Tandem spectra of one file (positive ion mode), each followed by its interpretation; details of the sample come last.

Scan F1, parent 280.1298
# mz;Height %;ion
280.1301;80;C13H18N3O4+ precursor
167.0654;10;
166.0616;100;C7H8N3O2+
149.0350;15;C7H5N2O2+
85.0292;7;C4H5O2+
73.0657;8;C4H9O+
69.0707;11;C5H9+
ID: Likely formula C13H18N3O4 ([M]+, ion C13H18N3O4+). Confidence 0.87. Retention 2.9 min.
Structure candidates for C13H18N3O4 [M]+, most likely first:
  NC(=O)c1cc(C(N)=O)c[n+](CCCCCC(=O)O)c1 (in silico) 0.15
  not listed 0.85

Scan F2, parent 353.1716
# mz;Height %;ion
248.1339;14;
247.1295;96;C10H19N2O5+
192.1025;16;C11H14NO2+
174.0917;7;C11H12NO+
148.0611;32;C5H10NO4+
137.0605;9;C8H9O2+
130.0505;12;C5H8NO3+
127.0393;7;C6H7O3+
108.0528;7;
107.0498;91;C7H7O+
103.0759;12;C5H11O2+
84.0452;7;C4H6NO+
72.0816;100;C4H10N+
70.0660;11;C4H8N+
ID: Likely formula C17H24N2O6 ([M+H]+, ion C17H25N2O6+). Confidence 0.93. Retention 2.9 min.

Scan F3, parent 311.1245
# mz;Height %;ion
311.1278;29;C14H19N2O6+ precursor
294.0970;6;
145.0612;100;C5H9N2O3+
137.0601;8;C8H9O2+
132.0815;8;C9H10N+
128.0348;16;C5H6NO3+
117.0665;10;C4H9N2O2+
107.0499;15;C7H7O+
100.0400;12;C4H6NO2+
99.0559;9;C4H7N2O+
87.0562;6;C3H7N2O+
86.0244;13;C3H4NO2+
84.0452;17;C4H6NO+
70.0661;7;C4H8N+
ID: Likely formula C14H18N2O6 ([M+H]+, ion C14H19N2O6+). Confidence 0.96. Retention 3.0 min.

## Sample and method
Organism: Cyrtopodium glutiniferum
Instrument: Q Exactive Plus
Preparation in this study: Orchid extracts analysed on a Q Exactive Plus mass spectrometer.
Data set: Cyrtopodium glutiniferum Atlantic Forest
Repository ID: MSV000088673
